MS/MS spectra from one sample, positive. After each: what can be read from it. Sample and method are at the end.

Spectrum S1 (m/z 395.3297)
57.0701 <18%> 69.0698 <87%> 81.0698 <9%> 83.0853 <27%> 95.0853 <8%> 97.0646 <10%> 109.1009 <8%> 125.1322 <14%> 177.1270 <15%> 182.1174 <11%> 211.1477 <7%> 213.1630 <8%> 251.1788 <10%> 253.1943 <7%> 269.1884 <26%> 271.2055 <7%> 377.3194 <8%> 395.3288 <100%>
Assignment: Ion formula C28H43O+; adduct and structure open. (p = 0.97). It comes off at 10.2 min.
Annotated peaks: 57.0701 C4H9+; 69.0698 C5H9+; 81.0698 C6H9+; 83.0853 C6H11+; 95.0853 C7H11+; 97.0646 C6H9O+; 109.1009 C8H13+; 125.1322 C9H17+; 177.1270 C12H17O+; 211.1477 C16H19+; 213.1630 C16H21+; 251.1788 C19H23+; 253.1943 C19H25+; 269.1884 C19H25O+; 271.2055 C19H27O+; 377.3194 C28H41+ (H2O lost); 395.3288 precursor

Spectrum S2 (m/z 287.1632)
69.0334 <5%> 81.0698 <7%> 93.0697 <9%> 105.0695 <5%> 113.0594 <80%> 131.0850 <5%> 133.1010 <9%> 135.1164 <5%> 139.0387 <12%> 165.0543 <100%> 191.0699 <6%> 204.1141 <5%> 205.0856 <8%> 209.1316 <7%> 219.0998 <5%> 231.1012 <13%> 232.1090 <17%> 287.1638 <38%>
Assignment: Ion formula C18H23O3+; adduct and structure open. (p = 0.99). It comes off at 10.1 min.
Annotated peaks: 69.0334 C4H5O+; 81.0698 C6H9+; 93.0697 C7H9+; 105.0695 C8H9+; 113.0594 C6H9O2+; 131.0850 C10H11+; 133.1010 C10H13+; 135.1164 C10H15+; 139.0387 C7H7O3+; 165.0543 C9H9O3+; 191.0699 C11H11O3+ (C7H12 lost); 205.0856 C12H13O3+ (C6H10 lost); 209.1316 C16H17+ (C2H6O3 lost); 231.1012 C14H15O3+ (C4H8 lost); 232.1090 C14H16O3+•; 287.1638 precursor

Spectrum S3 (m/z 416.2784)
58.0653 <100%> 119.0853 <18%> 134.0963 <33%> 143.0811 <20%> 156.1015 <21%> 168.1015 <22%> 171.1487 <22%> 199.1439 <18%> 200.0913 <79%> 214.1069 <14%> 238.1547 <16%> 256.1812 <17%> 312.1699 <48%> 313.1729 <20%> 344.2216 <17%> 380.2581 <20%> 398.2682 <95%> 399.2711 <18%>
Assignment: Likely formula C25H37NO4 ([M+H]+, ion C25H38NO4+). (p = 0.99). It comes off at 10.1 min.
Annotated peaks: 58.0653 C3H8N+; 119.0853 C9H11+; 134.0963 C9H12N+; 156.1015 C8H14NO2+; 168.1015 C9H14NO2+; 200.0913 C9H14NO4+; 214.1069 C10H16NO4+; 256.1812 C18H24O+•; 344.2216 C21H30NO3+ (C4H8O lost); 380.2581 C25H34NO2+ (2 H2O lost); 398.2682 C25H36NO3+ (H2O lost)
Candidates for C25H37NO4 [M+H]+, with the chance of each: CC1CC(C)C2C(C=CC(C3(C)OC3C)C2C(=O)C2=C(O)C(C(C)C)N(C)C2=O)C1 27%; other 73%

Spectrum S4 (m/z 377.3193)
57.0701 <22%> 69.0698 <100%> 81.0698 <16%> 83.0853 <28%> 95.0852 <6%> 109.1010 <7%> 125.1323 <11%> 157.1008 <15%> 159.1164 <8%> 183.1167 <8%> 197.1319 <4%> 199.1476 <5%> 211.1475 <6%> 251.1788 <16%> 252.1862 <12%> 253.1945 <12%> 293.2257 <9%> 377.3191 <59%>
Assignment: Ion formula C28H41+; adduct and structure open. (p = 1.00). It comes off at 10.4 min.
Annotated peaks: 57.0701 C4H9+; 69.0698 C5H9+; 81.0698 C6H9+; 83.0853 C6H11+; 95.0852 C7H11+; 109.1010 C8H13+; 125.1323 C9H17+; 157.1008 C12H13+; 159.1164 C12H15+; 183.1167 C14H15+; 197.1319 C15H17+; 199.1476 C15H19+; 211.1475 C16H19+; 251.1788 C19H23+; 252.1862 C19H24+•; 253.1945 C19H25+; 293.2257 C22H29+ (C6H12 lost); 377.3191 precursor

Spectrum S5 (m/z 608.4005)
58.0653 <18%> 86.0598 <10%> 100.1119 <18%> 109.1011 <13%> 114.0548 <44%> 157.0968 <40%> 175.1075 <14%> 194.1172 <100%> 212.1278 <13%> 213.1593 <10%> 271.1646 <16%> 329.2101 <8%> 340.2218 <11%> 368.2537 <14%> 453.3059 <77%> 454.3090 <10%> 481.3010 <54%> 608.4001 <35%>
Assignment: Likely formula C31H53N5O7 ([M+H]+, ion C31H54N5O7+). Class: Peptidomimetics. (p = 0.98). It comes off at 10.2 min.
Annotated peaks: 58.0653 C3H8N+; 86.0598 C4H8NO+; 100.1119 C6H14N+; 109.1011 C8H13+; 114.0548 C5H8NO2+; 157.0968 C7H13N2O2+; 175.1075 C7H15N2O3+; 194.1172 C11H16NO2+; 212.1278 C11H18NO3+; 213.1593 C11H21N2O2+; 271.1646 C13H23N2O4+; 329.2101 C21H29O3+; 340.2218 C17H30N3O4+; 368.2537 C19H34N3O4+; 453.3059 C23H41N4O5+; 481.3010 C24H41N4O6+; 608.4001 precursor
Candidates for C31H53N5O7 [M+H]+, with the chance of each: CCC(C)C1NC(=O)C2CCCN2C(=O)C(C(C)CC)OC(=O)CCNC(=O)C(C)N(C)C(=O)C(C(C)CC)N(C)C1=O 7%; CCC(C)C1N=C(O)C2CCCN2C(=O)C(CC(C)C)OC(=O)CCN=C(O)C(C)N(C)C(=O)C(C(C)CC)N(C)C1=O 6%; other 87%

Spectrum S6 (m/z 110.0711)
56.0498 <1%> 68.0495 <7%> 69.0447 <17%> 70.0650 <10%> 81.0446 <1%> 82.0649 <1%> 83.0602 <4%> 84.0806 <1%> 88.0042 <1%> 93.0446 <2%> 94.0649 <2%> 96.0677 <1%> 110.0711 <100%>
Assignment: Ion formula C5H8N3+; adduct and structure open. (p = 1.00). It comes off at 10.4 min.
Annotated peaks: 56.0498 C3H6N+ (C2H2N2 lost); 68.0495 C4H6N+ (CH2N2 lost); 69.0447 C3H5N2+ (C2H3N lost); 70.0650 C4H8N+ (CN2 lost); 81.0446 C4H5N2+ (CH3N lost); 83.0602 C4H7N2+ (HCN lost); 93.0446 C5H5N2+ (NH3 lost); 110.0711 precursor

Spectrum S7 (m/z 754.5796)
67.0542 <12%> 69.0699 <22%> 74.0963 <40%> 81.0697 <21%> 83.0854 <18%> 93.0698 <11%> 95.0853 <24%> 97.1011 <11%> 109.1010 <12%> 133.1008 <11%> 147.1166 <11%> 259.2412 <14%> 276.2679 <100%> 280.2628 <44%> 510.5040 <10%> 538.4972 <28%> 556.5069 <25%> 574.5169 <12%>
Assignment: Likely formula C43H79NO9 ([M+H]+, ion C43H80NO9+). (p = 0.91). It comes off at 10.2 min.
Annotated peaks: 67.0542 C5H7+; 69.0699 C5H9+; 74.0963 C4H12N+; 81.0697 C6H9+; 83.0854 C6H11+; 93.0698 C7H9+; 95.0853 C7H11+; 97.1011 C7H13+; 109.1010 C8H13+; 133.1008 C10H13+; 147.1166 C11H15+; 259.2412 C19H31+; 276.2679 C19H34N+; 280.2628 C18H34NO+; 510.5040 C36H64N+; 556.5069 C37H66NO2+; 574.5169 C37H68NO3+

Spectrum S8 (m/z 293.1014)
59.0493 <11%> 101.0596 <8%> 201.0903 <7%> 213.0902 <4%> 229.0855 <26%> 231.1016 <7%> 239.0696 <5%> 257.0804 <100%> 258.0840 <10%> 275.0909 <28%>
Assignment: Level 3: C15H16O6 | [M+H]+ | Altenuene or isomer | COc1cc(O)c2c(c1)C1=CC(O)C(O)CC1(C)OC2=O. It comes off at 10.4 min.
Annotated peaks: 201.0903 C13H13O2+ (C2H4O4 lost); 213.0902 C14H13O2+ (CH4O4 lost); 229.0855 C14H13O3+ (CH2O2 + H2O lost); 231.1016 C14H15O3+ (CH2O3 lost); 239.0696 C15H11O3+ (3 H2O lost); 257.0804 C15H13O4+ (2 H2O lost); 275.0909 C15H15O5+ (H2O lost)

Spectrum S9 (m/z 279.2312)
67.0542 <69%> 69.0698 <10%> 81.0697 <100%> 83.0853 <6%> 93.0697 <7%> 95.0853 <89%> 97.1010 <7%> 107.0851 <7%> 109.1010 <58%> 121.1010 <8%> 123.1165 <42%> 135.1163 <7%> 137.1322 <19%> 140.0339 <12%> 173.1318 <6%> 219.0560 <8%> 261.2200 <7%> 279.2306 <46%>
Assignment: Ion formula C18H31O2+; adduct and structure open. (p = 1.00). It comes off at 10.4 min.
Annotated peaks: 67.0542 C5H7+; 69.0698 C5H9+; 81.0697 C6H9+; 83.0853 C6H11+; 93.0697 C7H9+; 95.0853 C7H11+; 97.1010 C7H13+; 107.0851 C8H11+; 109.1010 C8H13+; 121.1010 C9H13+; 123.1165 C9H15+; 135.1163 C10H15+; 137.1322 C10H17+; 261.2200 C18H29O+ (H2O lost); 279.2306 precursor

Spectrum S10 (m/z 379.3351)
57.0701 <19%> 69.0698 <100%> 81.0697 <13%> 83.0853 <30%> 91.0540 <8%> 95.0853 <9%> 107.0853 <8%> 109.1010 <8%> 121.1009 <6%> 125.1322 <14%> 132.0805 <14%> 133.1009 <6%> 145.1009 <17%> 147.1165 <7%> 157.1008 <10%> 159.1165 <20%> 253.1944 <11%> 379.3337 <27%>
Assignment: Ion formula C28H43+; adduct and structure open. (p = 1.00). It comes off at 10.1 min.
Annotated peaks: 57.0701 C4H9+; 69.0698 C5H9+; 81.0697 C6H9+; 83.0853 C6H11+; 91.0540 C7H7+; 95.0853 C7H11+; 107.0853 C8H11+; 109.1010 C8H13+; 121.1009 C9H13+; 125.1322 C9H17+; 133.1009 C10H13+; 145.1009 C11H13+; 147.1165 C11H15+; 157.1008 C12H13+; 159.1165 C12H15+; 253.1944 C19H25+; 379.3337 precursor
Candidates, with the chance of each: Ergosterol, CC(C)C(C)C=CC(C)C1CCC2C3=CC=C4CC(O)CCC4(C)C3CCC21C as [M+H-H2O]+ 26%; CC(C)C(C)C=CC(C)C1CCC2C3C(O)C=C4CC(O)CCC4(C)C3CCC12C as [M+H-2H2O]+ 8%; CC1=C(C=CC2=CCCC3(C)C2CCC3C(C)C=CC(C)C(C)C)CC(O)CC1 as [M+H-H2O]+ 4%; ergosta-7,22-diene-3beta,6beta-diol, CC(C)C(C)C=CC(C)C1CCC2C3=CC(O)C4CC(O)CCC4(C)C3CCC21C as [M+H-2H2O]+ 3%; other 59%

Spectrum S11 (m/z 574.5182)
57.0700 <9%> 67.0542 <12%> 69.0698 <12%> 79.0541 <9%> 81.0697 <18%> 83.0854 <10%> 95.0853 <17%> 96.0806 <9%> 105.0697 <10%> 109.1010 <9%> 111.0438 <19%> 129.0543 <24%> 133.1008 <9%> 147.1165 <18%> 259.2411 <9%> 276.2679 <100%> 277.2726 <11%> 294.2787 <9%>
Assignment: Likely formula C37H67NO3 ([M+H]+, ion C37H68NO3+). (p = 0.85). It comes off at 10.3 min.
Annotated peaks: 57.0700 C4H9+; 67.0542 C5H7+; 69.0698 C5H9+; 79.0541 C6H7+; 81.0697 C6H9+; 83.0854 C6H11+; 95.0853 C7H11+; 96.0806 C6H10N+; 105.0697 C8H9+; 109.1010 C8H13+; 111.0438 C6H7O2+; 129.0543 C6H9O3+; 133.1008 C10H13+; 147.1165 C11H15+; 259.2411 C19H31+; 276.2679 C19H34N+; 294.2787 C19H36NO+

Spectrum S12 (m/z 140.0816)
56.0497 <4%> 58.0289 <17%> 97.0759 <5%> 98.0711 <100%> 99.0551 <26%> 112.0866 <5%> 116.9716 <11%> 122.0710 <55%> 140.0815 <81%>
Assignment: Ion formula C6H10N3O+; adduct and structure open. (p = 0.99). It comes off at 10.1 min.
Annotated peaks: 56.0497 C3H6N+ (C3H4N2O lost); 58.0289 C2H4NO+ (C4H6N2 lost); 97.0759 C5H9N2+ (HNCO lost); 98.0711 C4H8N3+ (C2H2O lost); 99.0551 C4H7N2O+ (C2H3N lost); 112.0866 C5H10N3+ (CO lost); 122.0710 C6H8N3+ (H2O lost); 140.0815 precursor

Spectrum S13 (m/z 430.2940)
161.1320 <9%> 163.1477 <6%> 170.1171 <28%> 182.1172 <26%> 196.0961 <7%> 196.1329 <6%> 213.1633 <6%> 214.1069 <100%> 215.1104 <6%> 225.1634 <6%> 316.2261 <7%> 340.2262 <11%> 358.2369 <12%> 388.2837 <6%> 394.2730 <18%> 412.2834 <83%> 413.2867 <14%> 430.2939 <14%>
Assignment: [M+H]+ of C26H39NO4; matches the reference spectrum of CCC(C)c1c(O)c(C(=O)C2C3C(C)CC(C)CC3C=CC2C2(C)OC2C)c(O)n1C. It comes off at 10.1 min.
Annotated peaks: 161.1320 C12H17+; 163.1477 C12H19+; 170.1171 C9H16NO2+ (*c1c(O)c(C(C)CC)n(C)c1O); 182.1172 C10H16NO2+; 196.0961 C10H14NO3+ (*C(=O)c1c(O)c(C(C)CC)n(C)c1O); 196.1329 C11H18NO2+; 213.1633 C16H21+; 214.1069 C10H16NO4+; 225.1634 C17H21+; 316.2261 C20H30NO2+; 340.2262 C22H30NO2+ (C4H10O2 lost); 358.2369 C22H32NO3+ (*C1C=CC2CC(C)CC(C)C2C1C(=O)c1c(O)c(C(C)CC)n(C)c1O); 388.2837 C24H38NO3+ (C2H2O lost); 394.2730 C26H36NO2+ (2 H2O lost); 412.2834 C26H38NO3+ (H2O lost); 430.2939 precursor

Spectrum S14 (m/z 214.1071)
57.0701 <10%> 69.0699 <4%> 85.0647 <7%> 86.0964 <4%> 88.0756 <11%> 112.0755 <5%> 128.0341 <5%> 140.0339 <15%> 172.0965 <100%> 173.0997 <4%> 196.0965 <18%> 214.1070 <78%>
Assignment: Ion formula C10H16NO4+; adduct and structure open. (p = 1.00). It comes off at 10.3 min.
Annotated peaks: 57.0701 C4H9+; 69.0699 C5H9+; 85.0647 C5H9O+; 86.0964 C5H12N+; 88.0756 C4H10NO+; 112.0755 C6H10NO+; 128.0341 C5H6NO3+ (C5H10O lost); 140.0339 C6H6NO3+ (C4H10O lost); 172.0965 C8H14NO3+ (C2H2O lost); 196.0965 C10H14NO3+ (H2O lost); 214.1070 precursor

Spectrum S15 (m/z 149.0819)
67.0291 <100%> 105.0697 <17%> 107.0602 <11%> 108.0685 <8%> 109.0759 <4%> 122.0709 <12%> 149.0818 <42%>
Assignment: Ion formula C7H9N4+; adduct and structure open. (p = 1.00). It comes off at 10.4 min.
Annotated peaks: 67.0291 C3H3N2+ (C4H6N2 lost); 107.0602 C6H7N2+ (CH2N2 lost); 109.0759 C6H9N2+ (CN2 lost); 122.0709 C6H8N3+ (HCN lost); 149.0818 precursor

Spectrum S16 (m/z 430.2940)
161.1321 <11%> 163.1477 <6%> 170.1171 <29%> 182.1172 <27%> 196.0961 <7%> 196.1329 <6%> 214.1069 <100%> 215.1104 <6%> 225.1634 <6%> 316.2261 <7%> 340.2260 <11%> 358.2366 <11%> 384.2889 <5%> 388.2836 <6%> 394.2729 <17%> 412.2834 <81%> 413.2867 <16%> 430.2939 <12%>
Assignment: [M+H]+ of C26H39NO4; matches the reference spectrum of CCC(C)c1c(O)c(C(=O)C2C3C(C)CC(C)CC3C=CC2C2(C)OC2C)c(O)n1C. It comes off at 10.4 min.
Annotated peaks: 161.1321 C12H17+; 163.1477 C12H19+; 170.1171 C9H16NO2+ (*c1c(O)c(C(C)CC)n(C)c1O); 182.1172 C10H16NO2+; 196.0961 C10H14NO3+ (*C(=O)c1c(O)c(C(C)CC)n(C)c1O); 196.1329 C11H18NO2+; 214.1069 C10H16NO4+; 225.1634 C17H21+; 316.2261 C20H30NO2+; 340.2260 C22H30NO2+ (C4H10O2 lost); 358.2366 C22H32NO3+ (*C1C=CC2CC(C)CC(C)C2C1C(=O)c1c(O)c(C(C)CC)n(C)c1O); 384.2889 C25H38NO2+ (CH2O2 lost); 388.2836 C24H38NO3+ (C2H2O lost); 394.2729 C26H36NO2+ (2 H2O lost); 412.2834 C26H38NO3+ (H2O lost); 430.2939 precursor

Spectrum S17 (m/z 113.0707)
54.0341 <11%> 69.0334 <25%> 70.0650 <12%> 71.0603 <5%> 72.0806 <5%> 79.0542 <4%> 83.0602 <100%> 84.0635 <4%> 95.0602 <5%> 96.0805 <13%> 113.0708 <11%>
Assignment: Likely formula C5H8N2O ([M+H]+, ion C5H9N2O+). (p = 0.92). It comes off at 10.4 min.
Annotated peaks: 54.0341 C3H4N+ (C2H5NO lost); 69.0334 C4H5O+ (CH4N2 lost); 70.0650 C4H8N+ (HNCO lost); 71.0603 C3H7N2+ (C2H2O lost); 83.0602 C4H7N2+ (CH2O lost); 95.0602 C5H7N2+ (H2O lost); 113.0708 precursor
Candidates for C5H8N2O [M+H]+, with the chance of each: 2H-pyrimidin-1-ylmethanol, OCN1C=CC=NC1 28%; other 72%

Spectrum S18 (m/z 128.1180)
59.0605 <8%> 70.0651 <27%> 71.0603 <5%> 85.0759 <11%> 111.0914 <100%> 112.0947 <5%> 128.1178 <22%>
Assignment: Ion formula C6H14N3+; adduct and structure open. (p = 1.00). It comes off at 10.2 min.
Annotated peaks: 59.0605 C2H7N2+ (C4H7N lost); 70.0651 C4H8N+ (C2H6N2 lost); 71.0603 C3H7N2+ (C3H7N lost); 85.0759 C4H9N2+ (C2H5N lost); 111.0914 C6H11N2+ (NH3 lost); 128.1178 precursor
Candidates for C6H13N3 [M+H]+, with the chance of each: 2-(2-methyl-4,5-dihydroimidazol-1-yl)ethanamine, CC1=NCCN1CCN 10%; other 90%

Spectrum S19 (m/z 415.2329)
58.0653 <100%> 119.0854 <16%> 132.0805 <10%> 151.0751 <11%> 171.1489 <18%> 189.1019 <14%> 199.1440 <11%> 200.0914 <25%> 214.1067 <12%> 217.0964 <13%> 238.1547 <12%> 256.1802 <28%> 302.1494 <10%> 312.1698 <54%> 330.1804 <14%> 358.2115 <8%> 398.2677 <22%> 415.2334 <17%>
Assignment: C22H30N4O4, [M+H]+: Tentoxin or an isomer (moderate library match). CC(C)CC1NC(=O)C(C)N(C)C(=O)CNC(=O)C(=Cc2ccccc2)N(C)C1=O. It comes off at 10.4 min.
Annotated peaks: 58.0653 C3H8N+; 132.0805 C9H10N+; 171.1489 C9H19N2O+; 189.1019 C11H13N2O+; 199.1440 C10H19N2O2+; 217.0964 C12H13N2O2+; 238.1547 C12H20N3O2+; 256.1802 C16H22N3+; 302.1494 C16H20N3O3+; 312.1698 C18H22N3O2+; 330.1804 C18H24N3O3+ (C4H7NO lost); 358.2115 C20H28N3O3+ (C2H3NO lost); 415.2334 precursor

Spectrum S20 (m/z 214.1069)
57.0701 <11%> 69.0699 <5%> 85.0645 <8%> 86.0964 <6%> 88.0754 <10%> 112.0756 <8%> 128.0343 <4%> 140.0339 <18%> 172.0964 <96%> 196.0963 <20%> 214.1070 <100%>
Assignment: Ion formula C10H16NO4+; adduct and structure open. (p = 1.00). It comes off at 10.1 min.
Annotated peaks: 57.0701 C4H9+; 69.0699 C5H9+; 85.0645 C5H9O+; 86.0964 C5H12N+; 88.0754 C4H10NO+; 112.0756 C6H10NO+; 128.0343 C5H6NO3+ (C5H10O lost); 140.0339 C6H6NO3+ (C4H10O lost); 172.0964 C8H14NO3+ (C2H2O lost); 196.0963 C10H14NO3+ (H2O lost); 214.1070 precursor

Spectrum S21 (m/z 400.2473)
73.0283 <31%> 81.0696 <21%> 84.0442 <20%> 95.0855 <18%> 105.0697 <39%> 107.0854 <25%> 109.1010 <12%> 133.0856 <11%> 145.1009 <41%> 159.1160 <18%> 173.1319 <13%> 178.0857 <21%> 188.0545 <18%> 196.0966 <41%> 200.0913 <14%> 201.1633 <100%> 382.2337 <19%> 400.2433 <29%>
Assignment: [M+H]+ of C24H33NO4. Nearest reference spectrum Altersetin, CC(O)C1N=C(O)C(=C(O)C2(C)C(C=CC=CC)C=CC3CC(C)CCC32)C1=O; the fit is partial, so an isomer is as likely. Alternative with the same formula: CC=CC=CC1C=CC2CC(C)CCC2C1(C)C(=O)c1c(O)[nH]c(C(C)O)c1O. It comes off at 10.3 min.
Annotated peaks: 81.0696 C6H9+; 84.0442 C4H6NO+; 95.0855 C7H11+; 105.0697 C8H9+; 107.0854 C8H11+; 109.1010 C8H13+; 145.1009 C11H13+; 159.1160 C12H15+; 173.1319 C13H17+; 178.0857 C10H12NO2+; 196.0966 C10H14NO3+; 201.1633 C15H21+; 400.2433 precursor

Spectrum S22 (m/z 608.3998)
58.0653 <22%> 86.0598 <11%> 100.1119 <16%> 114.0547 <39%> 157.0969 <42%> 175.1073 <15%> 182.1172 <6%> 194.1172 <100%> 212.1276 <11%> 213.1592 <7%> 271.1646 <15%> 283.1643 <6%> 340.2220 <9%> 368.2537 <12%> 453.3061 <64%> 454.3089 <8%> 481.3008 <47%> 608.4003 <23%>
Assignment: Likely formula C31H53N5O7 ([M+H]+, ion C31H54N5O7+). (p = 1.00). It comes off at 10.4 min.
Annotated peaks: 58.0653 C3H8N+; 86.0598 C4H8NO+; 100.1119 C6H14N+; 114.0547 C5H8NO2+; 157.0969 C7H13N2O2+; 175.1073 C7H15N2O3+; 182.1172 C10H16NO2+; 194.1172 C11H16NO2+; 212.1276 C11H18NO3+; 213.1592 C11H21N2O2+; 271.1646 C13H23N2O4+; 283.1643 C14H23N2O4+; 340.2220 C17H30N3O4+; 368.2537 C19H34N3O4+; 453.3061 C23H41N4O5+; 481.3008 C24H41N4O6+; 608.4003 precursor
Candidates for C31H53N5O7 [M+H]+, with the chance of each: CCC(C)C1NC(=O)C2CCCN2C(=O)C(C(C)CC)OC(=O)CCNC(=O)C(C)N(C)C(=O)C(C(C)CC)N(C)C1=O 7%; CCC(C)C1N=C(O)C2CCCN2C(=O)C(CC(C)C)OC(=O)CCN=C(O)C(C)N(C)C(=O)C(C(C)CC)N(C)C1=O 6%; other 87%

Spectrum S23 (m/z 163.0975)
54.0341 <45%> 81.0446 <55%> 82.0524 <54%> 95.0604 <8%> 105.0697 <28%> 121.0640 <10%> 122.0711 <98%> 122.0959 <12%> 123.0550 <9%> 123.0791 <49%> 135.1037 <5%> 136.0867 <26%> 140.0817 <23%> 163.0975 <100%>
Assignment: Ion formula C8H11N4+; adduct and structure open. (p = 1.00). It comes off at 10.3 min.
Annotated peaks: 54.0341 C3H4N+; 81.0446 C4H5N2+ (C4H6N2 lost); 95.0604 C5H7N2+ (C3H4N2 lost); 121.0640 C6H7N3+•; 122.0711 C6H8N3+ (C2H3N lost); 123.0791 C6H9N3+•; 136.0867 C7H10N3+ (HCN lost); 163.0975 precursor

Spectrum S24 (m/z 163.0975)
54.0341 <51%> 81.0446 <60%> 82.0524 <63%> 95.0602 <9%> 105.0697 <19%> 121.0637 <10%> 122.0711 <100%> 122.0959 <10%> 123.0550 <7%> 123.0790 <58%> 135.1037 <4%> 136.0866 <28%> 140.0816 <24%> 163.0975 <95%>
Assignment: Ion formula C8H11N4+; adduct and structure open. (p = 1.00). It comes off at 10.4 min.
Annotated peaks: 54.0341 C3H4N+; 81.0446 C4H5N2+ (C4H6N2 lost); 95.0602 C5H7N2+ (C3H4N2 lost); 121.0637 C6H7N3+•; 122.0711 C6H8N3+ (C2H3N lost); 123.0790 C6H9N3+•; 136.0866 C7H10N3+ (HCN lost); 163.0975 precursor

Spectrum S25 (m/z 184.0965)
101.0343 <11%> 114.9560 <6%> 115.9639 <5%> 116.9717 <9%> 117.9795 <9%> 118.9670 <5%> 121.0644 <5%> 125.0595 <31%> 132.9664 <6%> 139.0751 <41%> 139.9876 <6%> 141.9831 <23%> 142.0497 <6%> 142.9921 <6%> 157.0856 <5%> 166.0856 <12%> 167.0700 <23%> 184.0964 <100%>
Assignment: Ion formula C9H14NO3+; adduct and structure open. (p = 0.99). It comes off at 10.4 min.
Annotated peaks: 121.0644 C8H9O+ (CH5NO2 lost); 125.0595 C7H9O2+ (C2H5NO lost); 139.0751 C8H11O2+ (CH3NO lost); 142.0497 C6H8NO3+ (C3H6 lost); 157.0856 C8H13O3+ (HCN lost); 166.0856 C9H12NO2+ (H2O lost); 167.0700 C9H11O3+ (NH3 lost); 184.0964 precursor
Candidates for C9H13NO3 [M+H]+, with the chance of each: 3-Aipta, CC(=O)C1=C(O)C(C(C)C)NC1=O 10%; other 90%

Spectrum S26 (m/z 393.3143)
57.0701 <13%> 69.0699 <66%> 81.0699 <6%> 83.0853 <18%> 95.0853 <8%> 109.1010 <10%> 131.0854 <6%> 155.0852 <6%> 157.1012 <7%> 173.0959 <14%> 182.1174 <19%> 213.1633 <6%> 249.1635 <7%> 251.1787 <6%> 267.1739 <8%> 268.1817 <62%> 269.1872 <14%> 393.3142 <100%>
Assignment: Ion formula C28H41O+; adduct and structure open. (p = 0.95). It comes off at 10.3 min.
Annotated peaks: 57.0701 C4H9+; 69.0699 C5H9+; 81.0699 C6H9+; 83.0853 C6H11+; 95.0853 C7H11+; 109.1010 C8H13+; 131.0854 C10H11+; 155.0852 C12H11+; 157.1012 C12H13+; 173.0959 C12H13O+; 213.1633 C16H21+; 249.1635 C19H21+; 251.1787 C19H23+; 267.1739 C19H23O+; 268.1817 C19H24O+•; 393.3142 precursor

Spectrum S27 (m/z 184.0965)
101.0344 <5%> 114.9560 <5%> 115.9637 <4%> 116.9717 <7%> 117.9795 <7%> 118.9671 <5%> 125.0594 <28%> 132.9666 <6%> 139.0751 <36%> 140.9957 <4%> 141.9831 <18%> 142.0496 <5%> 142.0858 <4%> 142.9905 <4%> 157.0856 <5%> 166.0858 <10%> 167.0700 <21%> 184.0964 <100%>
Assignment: Ion formula C9H14NO3+; adduct and structure open. (p = 0.99). It comes off at 10.2 min.
Annotated peaks: 125.0594 C7H9O2+ (C2H5NO lost); 139.0751 C8H11O2+ (CH3NO lost); 142.0496 C6H8NO3+ (C3H6 lost); 142.0858 C7H12NO2+ (C2H2O lost); 157.0856 C8H13O3+ (HCN lost); 166.0858 C9H12NO2+ (H2O lost); 167.0700 C9H11O3+ (NH3 lost); 184.0964 precursor
Candidates for C9H13NO3 [M+H]+, with the chance of each: 3-Aipta, CC(=O)C1=C(O)C(C(C)C)NC1=O 10%; other 90%

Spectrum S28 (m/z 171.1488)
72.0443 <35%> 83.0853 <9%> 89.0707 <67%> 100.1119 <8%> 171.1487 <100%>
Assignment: Ion formula C9H19N2O+; adduct and structure open. (p = 1.00). It comes off at 10.2 min.
Annotated peaks: 72.0443 C3H6NO+ (C6H13N lost); 83.0853 C6H11+ (C3H8N2O lost); 89.0707 C3H9N2O+ (C6H10 lost); 100.1119 C6H14N+ (C3H5NO lost); 171.1487 precursor

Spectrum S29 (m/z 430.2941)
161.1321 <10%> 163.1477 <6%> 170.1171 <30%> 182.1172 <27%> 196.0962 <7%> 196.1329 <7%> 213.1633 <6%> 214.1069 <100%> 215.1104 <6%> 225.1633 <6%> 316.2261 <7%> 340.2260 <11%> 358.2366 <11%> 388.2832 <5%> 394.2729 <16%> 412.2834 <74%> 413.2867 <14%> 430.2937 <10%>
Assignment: C26H39NO4, [M+H]+, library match (level 2). SMILES CCC(C)c1c(O)c(C(=O)C2C3C(C)CC(C)CC3C=CC2C2(C)OC2C)c(O)n1C. It comes off at 10.3 min.
Annotated peaks: 161.1321 C12H17+; 163.1477 C12H19+; 170.1171 C9H16NO2+ (*c1c(O)c(C(C)CC)n(C)c1O); 182.1172 C10H16NO2+; 196.0962 C10H14NO3+ (*C(=O)c1c(O)c(C(C)CC)n(C)c1O); 196.1329 C11H18NO2+; 213.1633 C16H21+; 214.1069 C10H16NO4+; 225.1633 C17H21+; 316.2261 C20H30NO2+; 340.2260 C22H30NO2+ (C4H10O2 lost); 358.2366 C22H32NO3+ (*C1C=CC2CC(C)CC(C)C2C1C(=O)c1c(O)c(C(C)CC)n(C)c1O); 388.2832 C24H38NO3+ (C2H2O lost); 394.2729 C26H36NO2+ (2 H2O lost); 412.2834 C26H38NO3+ (H2O lost); 430.2937 precursor

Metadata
Source: Alternaria
Instrument: Q Exactive
Preparation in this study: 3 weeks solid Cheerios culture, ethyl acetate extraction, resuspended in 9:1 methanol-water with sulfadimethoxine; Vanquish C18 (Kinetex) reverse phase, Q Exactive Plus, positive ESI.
Extract: ethyl acetate
Time: 3 weeks
Method: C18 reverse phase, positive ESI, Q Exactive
Material: fungal culture extract
Data set: Chemical and Genetic Fungal Diversity
